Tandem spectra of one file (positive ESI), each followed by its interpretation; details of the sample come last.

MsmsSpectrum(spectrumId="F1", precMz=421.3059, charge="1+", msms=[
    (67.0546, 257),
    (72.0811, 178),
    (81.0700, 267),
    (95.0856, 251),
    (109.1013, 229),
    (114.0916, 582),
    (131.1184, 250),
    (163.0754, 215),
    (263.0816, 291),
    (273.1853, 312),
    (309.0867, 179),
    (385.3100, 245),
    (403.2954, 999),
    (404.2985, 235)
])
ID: Likely formula C24H40N2O4 ([M+H]+, ion C24H41N2O4+). Estimated probability 0.78. Eluted at 4.5 min.
Fragment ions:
  67.0546 C5H7+
  72.0811 C4H10N+
  81.0700 C6H9+
  95.0856 C7H11+
  109.1013 C8H13+
  114.0916 C6H12NO+
  131.1184 C6H15N2O+
  163.0754 C10H11O2+
  273.1853 C18H25O2+ (C6H16N2O2 lost)
  403.2954 C24H39N2O3+ (H2O lost)

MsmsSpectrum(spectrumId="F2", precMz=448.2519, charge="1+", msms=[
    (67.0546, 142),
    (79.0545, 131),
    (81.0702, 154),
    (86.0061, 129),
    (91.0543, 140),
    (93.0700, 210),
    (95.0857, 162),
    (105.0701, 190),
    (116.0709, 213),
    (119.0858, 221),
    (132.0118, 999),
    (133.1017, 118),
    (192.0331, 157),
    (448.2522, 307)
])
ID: Formula C25H37NO4S ([M+H]+), rings plus double bonds: 8. No structure assigned. Eluted at 4.9 min.
Fragment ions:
  67.0546 C5H7+
  79.0545 C6H7+
  81.0702 C6H9+
  86.0061 C3H4NS+
  91.0543 C7H7+
  93.0700 C7H9+
  95.0857 C7H11+
  105.0701 C8H9+
  116.0709 C5H10NO2+
  119.0858 C9H11+
  132.0118 C4H6NO2S+
  133.1017 C10H13+
  192.0331 C6H10NO4S+
  448.2522 C25H38NO4S+ (precursor)

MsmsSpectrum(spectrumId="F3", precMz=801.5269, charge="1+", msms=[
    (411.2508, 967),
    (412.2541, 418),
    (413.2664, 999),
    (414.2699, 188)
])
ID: Unknown. Eluted at 4.8 min.

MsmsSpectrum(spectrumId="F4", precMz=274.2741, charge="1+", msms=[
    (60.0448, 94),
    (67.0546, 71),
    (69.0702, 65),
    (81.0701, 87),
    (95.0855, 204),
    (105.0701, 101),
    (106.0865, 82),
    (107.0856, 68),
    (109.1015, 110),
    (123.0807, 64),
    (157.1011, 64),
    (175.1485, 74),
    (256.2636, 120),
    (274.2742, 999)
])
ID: Best ion formula, uncertain: C16H36NO2+. Estimated probability 0.85. Eluted at 4.5 min.
Fragment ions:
  60.0448 C2H6NO+
  67.0546 C5H7+
  69.0702 C5H9+
  81.0701 C6H9+ (C10H27NO2 lost)
  95.0855 C7H11+ (C9H25NO2 lost)
  106.0865 C4H12NO2+ (C12H24 lost)
  107.0856 C8H11+ (C8H25NO2 lost)
  109.1015 C8H13+ (C8H23NO2 lost)
  256.2636 C16H34NO+ (H2O lost)
  274.2742 C16H36NO2+ (precursor)

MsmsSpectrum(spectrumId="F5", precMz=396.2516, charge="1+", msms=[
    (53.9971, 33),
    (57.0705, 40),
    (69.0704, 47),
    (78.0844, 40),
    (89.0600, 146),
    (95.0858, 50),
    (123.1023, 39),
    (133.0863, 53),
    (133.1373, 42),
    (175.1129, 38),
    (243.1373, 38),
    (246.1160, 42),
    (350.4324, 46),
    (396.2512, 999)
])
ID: Likely formula C23H35NO3 ([M+Na]+, ion C23H35NNaO3+). Likely class: Phenols. This ion alone may not settle the call. Estimated probability 0.91. Eluted at 5.3 min.
Fragment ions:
  53.9971 C2NO+
  57.0705 C4H9+
  69.0704 C5H9+
  95.0858 C7H11+
  175.1129 C12H15O+
  396.2512 C23H35NNaO3+ (precursor)

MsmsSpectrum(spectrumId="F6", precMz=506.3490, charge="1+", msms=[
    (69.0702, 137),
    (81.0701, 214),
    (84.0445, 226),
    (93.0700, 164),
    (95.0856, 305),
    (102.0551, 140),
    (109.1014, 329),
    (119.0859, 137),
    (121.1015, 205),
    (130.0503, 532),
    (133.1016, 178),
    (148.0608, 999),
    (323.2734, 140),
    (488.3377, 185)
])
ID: Composition C29H48NO6+; not identified further. Estimated probability 0.96. Eluted at 4.9 min.
Fragment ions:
  69.0702 C5H9+
  81.0701 C6H9+
  84.0445 C4H6NO+
  93.0700 C7H9+
  95.0856 C7H11+
  102.0551 C4H8NO2+
  109.1014 C8H13+
  119.0859 C9H11+
  121.1015 C9H13+
  130.0503 C5H8NO3+
  133.1016 C10H13+
  148.0608 C5H10NO4+
  323.2734 C24H35+ (C5H13NO6 lost)
  488.3377 C29H46NO5+ (H2O lost)

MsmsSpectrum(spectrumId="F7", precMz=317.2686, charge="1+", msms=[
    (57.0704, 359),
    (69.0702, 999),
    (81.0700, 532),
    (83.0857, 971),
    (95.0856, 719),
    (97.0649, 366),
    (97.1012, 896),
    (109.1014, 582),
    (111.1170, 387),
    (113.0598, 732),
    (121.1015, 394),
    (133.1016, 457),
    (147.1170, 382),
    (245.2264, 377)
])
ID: Likely formula C18H36O4 ([M+H]+, ion C18H37O4+). Likely class: Fatty Acyls. Estimated probability 0.96. Eluted at 4.6 min.
Fragment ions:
  57.0704 C4H9+
  69.0702 C5H9+
  81.0700 C6H9+
  83.0857 C6H11+
  95.0856 C7H11+
  97.0649 C6H9O+
  97.1012 C7H13+
  109.1014 C8H13+
  111.1170 C8H15+
  113.0598 C6H9O2+
  121.1015 C9H13+ (C9H24O4 lost)
  133.1016 C10H13+ (C8H24O4 lost)
  147.1170 C11H15+ (C7H22O4 lost)
  245.2264 C18H29+ (H8O4 lost)

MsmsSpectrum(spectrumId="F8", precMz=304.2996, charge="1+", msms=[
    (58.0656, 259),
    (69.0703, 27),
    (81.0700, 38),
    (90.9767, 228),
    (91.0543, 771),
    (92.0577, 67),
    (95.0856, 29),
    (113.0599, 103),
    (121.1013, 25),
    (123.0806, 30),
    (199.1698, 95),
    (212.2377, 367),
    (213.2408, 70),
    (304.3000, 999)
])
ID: Benzododecinium, CCCCCCCCCCCC[N+](C)(C)Cc1ccccc1 or a close isomer (C21H38N, [M]+). Likely class: Benzene and substituted derivatives. Estimated probability 0.91. Eluted at 5.1 min.
Possible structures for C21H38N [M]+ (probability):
  Benzododecinium, CCCCCCCCCCCC[N+](C)(C)Cc1ccccc1, p=0.91
  not listed, p=0.09
Fragment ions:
  58.0656 C3H8N+
  81.0700 C6H9+
  91.0543 C7H7+
  212.2377 C14H30N+ (C7H8 lost)
  304.3000 C21H38N+ (precursor)
